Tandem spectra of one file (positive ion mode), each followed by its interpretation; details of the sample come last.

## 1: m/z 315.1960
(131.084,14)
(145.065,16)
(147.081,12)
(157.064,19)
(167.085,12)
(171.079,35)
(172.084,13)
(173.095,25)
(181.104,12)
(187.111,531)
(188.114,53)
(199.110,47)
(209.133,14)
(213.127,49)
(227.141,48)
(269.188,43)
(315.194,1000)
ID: 1,4a-dimethyl-9-oxo-7-propan-2-yl-3,4,10,10a-tetrahydro-2H-phenanthrene-1-carboxylic acid, C20H26O3, [M+H]+, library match (level 2). SMILES CC(C)c1ccc2c(c1)C(=O)CC1C(C)(C(=O)O)CCCC21C. Elutes at 5.7 min.
Peak assignments: 131.084: C10H11+ loss of C10H16O3; 145.065: C10H9O+ loss of C10H18O2; 147.081: C10H11O+ loss of C10H16O2; 157.064: C11H9O+ loss of C9H18O2; 171.079: C12H11O+ loss of C8H16O2; 173.095: C12H13O+ loss of C8H14O2; 187.111: C13H15O+ loss of C7H12O2; 199.110: C14H15O+ loss of C6H12O2; 209.133: C16H17+ loss of C4H10O3; 213.127: C15H17O+ loss of C5H10O2; 227.141: C16H19O+ loss of C4H8O2; 269.188: C19H25O+ loss of CH2O2; 315.194: precursor

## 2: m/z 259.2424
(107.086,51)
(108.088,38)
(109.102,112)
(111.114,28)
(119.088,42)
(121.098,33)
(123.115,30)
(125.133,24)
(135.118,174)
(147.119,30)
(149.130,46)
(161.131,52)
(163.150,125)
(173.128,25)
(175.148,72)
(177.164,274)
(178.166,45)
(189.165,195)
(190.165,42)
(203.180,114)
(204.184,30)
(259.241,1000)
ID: Composition C19H31+; not identified further. Estimated probability 1.00. Elutes at 7.3 min.
Peak assignments: 107.086: C8H11+ loss of C11H20; 109.102: C8H13+ loss of C11H18; 123.115: C9H15+ loss of C10H16; 125.133: C9H17+ loss of C10H14; 135.118: C10H15+ loss of C9H16; 161.131: C12H17+ loss of C7H14; 175.148: C13H19+ loss of C6H12; 177.164: C13H21+ loss of C6H10; 189.165: C14H21+ loss of C5H10; 203.180: C15H23+ loss of C4H8; 259.241: precursor

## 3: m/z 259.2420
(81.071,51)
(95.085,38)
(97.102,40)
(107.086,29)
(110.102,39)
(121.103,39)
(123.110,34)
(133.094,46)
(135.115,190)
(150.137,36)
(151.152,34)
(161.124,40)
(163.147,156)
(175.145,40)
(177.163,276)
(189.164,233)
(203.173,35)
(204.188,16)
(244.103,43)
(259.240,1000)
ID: Composition C19H31+; not identified further. Estimated probability 1.00. Elutes at 7.3 min.
Peak assignments: 81.071: C6H9+ loss of C13H22; 95.085: C7H11+ loss of C12H20; 97.102: C7H13+ loss of C12H18; 107.086: C8H11+ loss of C11H20; 135.115: C10H15+ loss of C9H16; 163.147: C12H19+ loss of C7H12; 177.163: C13H21+ loss of C6H10; 189.164: C14H21+ loss of C5H10; 259.240: precursor

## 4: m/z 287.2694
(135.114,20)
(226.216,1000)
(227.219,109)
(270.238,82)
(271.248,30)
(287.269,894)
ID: C16H35N2O2+; most likely C16H34N2O2 as [M+H]+. No structure assigned. Estimated probability 0.99. Elutes at 4.5 min.
Peak assignments: 226.216: C14H28NO+ loss of C2H7NO; 287.269: precursor
Candidates for C16H34N2O2 [M+H]+, with the chance of each: 0.39 N-[2-(2-hydroxyethylamino)ethyl]dodecanamide, CCCCCCCCCCCC(=O)NCCNCCO; 0.61 none of these

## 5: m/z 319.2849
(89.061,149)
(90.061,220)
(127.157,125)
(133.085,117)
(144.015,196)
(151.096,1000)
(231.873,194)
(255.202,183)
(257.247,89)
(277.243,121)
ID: Composition C18H39O4+; not identified further. Possibly formed in the source. Estimated probability 0.95. Elutes at 6.7 min.
Peak assignments: 151.096: C6H15O4+ loss of C12H24; 257.247: C16H33O2+ loss of C2H6O2

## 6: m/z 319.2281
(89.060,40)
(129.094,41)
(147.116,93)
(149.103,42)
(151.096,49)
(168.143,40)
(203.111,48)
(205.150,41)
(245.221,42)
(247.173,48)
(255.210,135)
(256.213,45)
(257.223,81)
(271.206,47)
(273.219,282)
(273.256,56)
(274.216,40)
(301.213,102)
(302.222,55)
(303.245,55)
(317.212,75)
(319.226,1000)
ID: Composition C20H31O3+; not identified further. Estimated probability 0.98. Elutes at 5.8 min.
Peak assignments: 147.116: C11H15+ loss of C9H16O3; 255.210: C19H27+ loss of CH2O2 + H2O; 257.223: C19H29+ loss of CH2O3; 271.206: C19H27O+ loss of CH4O2; 273.219: C19H29O+ loss of CH2O2; 301.213: C20H29O2+ loss of H2O; 319.226: precursor
Candidates for C20H30O3 [M+H]+, with the chance of each: 0.24 Isosteviol, CC12CCC3C(CCC4C(C)(C(=O)O)CCCC34C)(CC1=O)C2; 0.76 none of these

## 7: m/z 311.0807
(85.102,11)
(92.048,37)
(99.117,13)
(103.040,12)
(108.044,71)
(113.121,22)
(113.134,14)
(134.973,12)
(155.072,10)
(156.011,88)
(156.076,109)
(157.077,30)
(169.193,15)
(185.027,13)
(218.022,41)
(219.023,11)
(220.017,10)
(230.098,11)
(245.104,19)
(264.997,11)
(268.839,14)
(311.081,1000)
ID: Formula C12H14N4O4S, ion [M+H]+. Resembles Sulfadimethoxine (N(c1cc(OC)nc(OC)n1)S(=O)(=O)c1ccc(N)cc1) but not peak for peak; possibly an isomer. The spectrum does not separate it from Sulfadoxine (COc1ncnc(NS(=O)(=O)c2ccc(N)cc2)c1OC). Elutes at 3.5 min.
Peak assignments: 92.048: C6H6N+; 108.044: C6H6NO+; 156.011: C6H6NO2S+ loss of C6H9N3O2; 156.076: C6H10N3O2+ loss of C6H5NO2S; 245.104: C12H13N4O2+ loss of H2O2S; 311.081: precursor

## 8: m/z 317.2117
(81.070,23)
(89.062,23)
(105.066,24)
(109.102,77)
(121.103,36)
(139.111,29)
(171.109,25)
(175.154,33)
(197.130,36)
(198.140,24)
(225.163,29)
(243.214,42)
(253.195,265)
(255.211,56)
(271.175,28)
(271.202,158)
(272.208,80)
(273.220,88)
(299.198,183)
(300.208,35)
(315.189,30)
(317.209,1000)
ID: Composition C20H29O3+; not identified further. Estimated probability 0.99. Elutes at 5.8 min.
Peak assignments: 81.070: C6H9+; 109.102: C8H13+; 121.103: C9H13+ loss of C11H16O3; 139.111: C9H15O+ loss of C11H14O2; 225.163: C17H21+ loss of C3H8O3; 253.195: C19H25+ loss of CH2O2 + H2O; 255.211: C19H27+ loss of CH2O3; 271.202: C19H27O+ loss of CH2O2; 273.220: C19H29O+ loss of CO2; 299.198: C20H27O2+ loss of H2O; 317.209: precursor

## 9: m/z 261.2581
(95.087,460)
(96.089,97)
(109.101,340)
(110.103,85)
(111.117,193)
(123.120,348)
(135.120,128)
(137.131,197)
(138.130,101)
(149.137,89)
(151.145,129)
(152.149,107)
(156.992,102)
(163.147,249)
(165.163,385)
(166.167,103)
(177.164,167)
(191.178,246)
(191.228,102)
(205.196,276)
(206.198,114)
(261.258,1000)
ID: Composition C19H33+; not identified further. Estimated probability 1.00. Elutes at 7.5 min.
Peak assignments: 95.087: C7H11+ loss of C12H22; 109.101: C8H13+ loss of C11H20; 111.117: C8H15+ loss of C11H18; 137.131: C10H17+ loss of C9H16; 163.147: C12H19+ loss of C7H14; 165.163: C12H21+ loss of C7H12; 177.164: C13H21+ loss of C6H12; 191.178: C14H23+ loss of C5H10; 205.196: C15H25+ loss of C4H8; 261.258: precursor

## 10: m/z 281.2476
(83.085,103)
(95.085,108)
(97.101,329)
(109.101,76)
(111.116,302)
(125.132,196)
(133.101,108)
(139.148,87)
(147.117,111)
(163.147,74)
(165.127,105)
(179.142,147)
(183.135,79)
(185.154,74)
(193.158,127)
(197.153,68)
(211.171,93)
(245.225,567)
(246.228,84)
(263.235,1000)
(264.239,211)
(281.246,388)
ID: Composition C18H33O2+; not identified further. Estimated probability 1.00. Elutes at 6.1 min.
Peak assignments: 83.085: C6H11+ loss of C12H22O2; 95.085: C7H11+ loss of C11H22O2; 97.101: C7H13+ loss of C11H20O2; 109.101: C8H13+ loss of C10H20O2; 111.116: C8H15+ loss of C10H18O2; 125.132: C9H17+ loss of C9H16O2; 133.101: C10H13+ loss of C8H20O2; 139.148: C10H19+ loss of C8H14O2; 147.117: C11H15+ loss of C7H18O2; 163.147: C12H19+ loss of C6H14O2; 165.127: C11H17O+ loss of C7H16O; 179.142: C12H19O+ loss of C6H14O; 185.154: C11H21O2+ loss of C7H12; 193.158: C13H21O+ loss of C5H12O; 197.153: C12H21O2+ loss of C6H12; 211.171: C13H23O2+ loss of C5H10; 245.225: C18H29+ loss of 2 H2O; 263.235: C18H31O+ loss of H2O; 281.246: precursor

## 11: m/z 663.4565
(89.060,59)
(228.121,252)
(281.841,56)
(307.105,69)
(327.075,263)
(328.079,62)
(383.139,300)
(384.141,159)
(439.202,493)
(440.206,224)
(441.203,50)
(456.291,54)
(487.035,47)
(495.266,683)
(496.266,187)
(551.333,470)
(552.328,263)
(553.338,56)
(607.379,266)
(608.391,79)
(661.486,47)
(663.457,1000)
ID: Formula C42H63O4P, ion [M+H]+. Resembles Tris(2,4-di-tert-butylphenyl)phosphate (CC(C)(C)c1ccc(OP(=O)(Oc2ccc(C(C)(C)C)cc2C(C)(C)C)Oc2ccc(C(C)(C)C)cc2C(C)(C)C)c(C(C)(C)C)c1) but not peak for peak; possibly an isomer. Elutes at 9.5 min.
Peak assignments: 327.075: C18H16O4P+; 383.139: C22H24O4P+; 439.202: C26H32O4P+; 495.266: C30H40O4P+ loss of C12H24; 551.333: C34H48O4P+ loss of C8H16; 663.457: precursor

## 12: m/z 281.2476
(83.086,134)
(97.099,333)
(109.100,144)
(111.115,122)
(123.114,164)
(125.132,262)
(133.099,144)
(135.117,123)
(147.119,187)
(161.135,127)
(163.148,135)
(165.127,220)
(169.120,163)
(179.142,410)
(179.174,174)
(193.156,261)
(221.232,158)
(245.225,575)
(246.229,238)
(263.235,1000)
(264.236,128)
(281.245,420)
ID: Composition C18H33O2+; not identified further. Estimated probability 1.00. Elutes at 6.2 min.
Peak assignments: 83.086: C6H11+ loss of C12H22O2; 97.099: C7H13+ loss of C11H20O2; 109.100: C8H13+ loss of C10H20O2; 111.115: C8H15+ loss of C10H18O2; 125.132: C9H17+ loss of C9H16O2; 135.117: C10H15+ loss of C8H18O2; 163.148: C12H19+ loss of C6H14O2; 165.127: C11H17O+ loss of C7H16O; 169.120: C10H17O2+ loss of C8H16; 179.142: C12H19O+ loss of C6H14O; 245.225: C18H29+ loss of 2 H2O; 263.235: C18H31O+ loss of H2O; 281.245: precursor

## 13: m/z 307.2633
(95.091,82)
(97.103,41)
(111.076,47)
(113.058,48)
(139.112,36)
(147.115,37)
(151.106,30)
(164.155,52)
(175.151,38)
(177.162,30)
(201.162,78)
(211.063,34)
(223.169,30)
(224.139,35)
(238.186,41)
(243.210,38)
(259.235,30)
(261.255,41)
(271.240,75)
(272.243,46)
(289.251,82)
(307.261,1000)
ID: Composition C20H35O2+; not identified further. Estimated probability 0.97. Elutes at 7.6 min.
Peak assignments: 97.103: C7H13+; 113.058: C6H9O2+ loss of C14H26; 139.112: C9H15O+ loss of C11H20O; 147.115: C11H15+ loss of C9H20O2; 177.162: C13H21+ loss of C7H14O2; 223.169: C14H23O2+ loss of C6H12; 243.210: C18H27+ loss of C2H8O2; 261.255: C19H33+ loss of CH2O2; 271.240: C20H31+ loss of 2 H2O; 289.251: C20H33O+ loss of H2O; 307.261: precursor
Candidates for C20H34O2 [M+H]+, with the chance of each: 0.07 mestanolone m, CC12CCC(O)CC1CCC1C2CCC2(C)C1CCC2(C)O; 0.05 Mulinol, CC(C)C1CCC2C3C=CC(C)(O)CCC3(C)CCC12CO; 0.88 none of these

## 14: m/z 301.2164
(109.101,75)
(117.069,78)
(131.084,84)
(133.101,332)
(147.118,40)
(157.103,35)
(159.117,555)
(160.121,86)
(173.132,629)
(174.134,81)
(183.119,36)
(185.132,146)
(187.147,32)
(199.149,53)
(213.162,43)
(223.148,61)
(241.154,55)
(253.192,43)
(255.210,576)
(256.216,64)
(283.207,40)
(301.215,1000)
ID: Composition C20H29O2+; not identified further. Estimated probability 1.00. Elutes at 6.5 min.
Peak assignments: 109.101: C8H13+ loss of C12H16O2; 117.069: C9H9+ loss of C11H20O2; 131.084: C10H11+ loss of C10H18O2; 133.101: C10H13+ loss of C10H16O2; 147.118: C11H15+ loss of C9H14O2; 159.117: C12H15+ loss of C8H14O2; 173.132: C13H17+ loss of C7H12O2; 185.132: C14H17+ loss of C6H12O2; 187.147: C14H19+ loss of C6H10O2; 199.149: C15H19+ loss of C5H10O2; 213.162: C16H21+ loss of C4H8O2; 223.148: C17H19+ loss of C3H10O2; 255.210: C19H27+ loss of CH2O2; 283.207: C20H27O+ loss of H2O; 301.215: precursor

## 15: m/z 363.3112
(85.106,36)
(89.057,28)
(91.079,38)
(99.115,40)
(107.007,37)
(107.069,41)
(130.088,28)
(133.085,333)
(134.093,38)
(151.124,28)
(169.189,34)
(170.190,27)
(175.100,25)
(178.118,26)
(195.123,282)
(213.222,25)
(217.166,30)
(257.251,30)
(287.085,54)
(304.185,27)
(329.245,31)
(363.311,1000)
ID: Composition C20H43O5+; not identified further. Possibly formed in the source. Estimated probability 0.96. Elutes at 6.7 min.
Peak assignments: 99.115: C7H15+; 107.069: C4H11O3+; 195.123: C8H19O5+ loss of C12H24; 213.222: C14H29O+ loss of C6H14O4; 363.311: precursor

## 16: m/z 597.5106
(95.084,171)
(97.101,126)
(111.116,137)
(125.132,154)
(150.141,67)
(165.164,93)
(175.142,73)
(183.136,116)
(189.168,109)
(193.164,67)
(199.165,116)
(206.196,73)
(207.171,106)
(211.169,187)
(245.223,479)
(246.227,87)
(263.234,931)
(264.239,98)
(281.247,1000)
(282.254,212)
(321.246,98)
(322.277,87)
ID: Composition C36H69O6+; not identified further. Estimated probability 0.99. Elutes at 6.1 min.
Peak assignments: 95.084: C7H11+; 97.101: C7H13+; 111.116: C8H15+; 125.132: C9H17+; 165.164: C12H21+; 183.136: C11H19O2+; 211.169: C13H23O2+; 245.223: C18H29+; 263.234: C18H31O+; 281.247: C18H33O2+

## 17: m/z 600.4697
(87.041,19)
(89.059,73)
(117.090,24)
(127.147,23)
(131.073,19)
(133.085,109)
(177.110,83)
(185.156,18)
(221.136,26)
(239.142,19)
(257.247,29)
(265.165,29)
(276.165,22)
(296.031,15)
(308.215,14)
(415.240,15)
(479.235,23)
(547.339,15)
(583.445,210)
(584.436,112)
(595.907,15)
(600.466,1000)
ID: Composition C30H66NO10+; not identified further. Estimated probability 0.91. Elutes at 6.6 min.
Peak assignments: 89.059: C4H9O2+; 117.090: C6H13O2+; 127.147: C9H19+; 133.085: C6H13O3+; 221.136: C10H21O5+; 239.142: C17H19O+; 257.247: C16H33O2+; 265.165: C12H25O6+; 583.445: C30H63O10+ loss of NH3; 584.436: C29H62NO10+ loss of CH4; 600.466: precursor

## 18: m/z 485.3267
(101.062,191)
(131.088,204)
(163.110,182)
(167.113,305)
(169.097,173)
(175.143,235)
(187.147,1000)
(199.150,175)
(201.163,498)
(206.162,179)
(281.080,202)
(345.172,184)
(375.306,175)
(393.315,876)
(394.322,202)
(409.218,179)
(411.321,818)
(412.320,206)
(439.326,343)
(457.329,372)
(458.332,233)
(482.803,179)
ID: Composition C30H45O5+; not identified further. Estimated probability 0.95. Elutes at 5.5 min.
Peak assignments: 163.110: C11H15O+; 187.147: C14H19+; 199.150: C15H19+; 201.163: C15H21+; 345.172: C20H25O5+ loss of C10H20; 393.315: C28H41O+ loss of C2H4O4; 411.321: C28H43O2+ loss of C2H2O3; 457.329: C29H45O4+ loss of CO

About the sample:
Species: Homo sapiens
Acquired on: maXis
Preparation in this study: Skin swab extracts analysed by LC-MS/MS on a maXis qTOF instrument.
Material: skin swab extract
Title: skin swabs
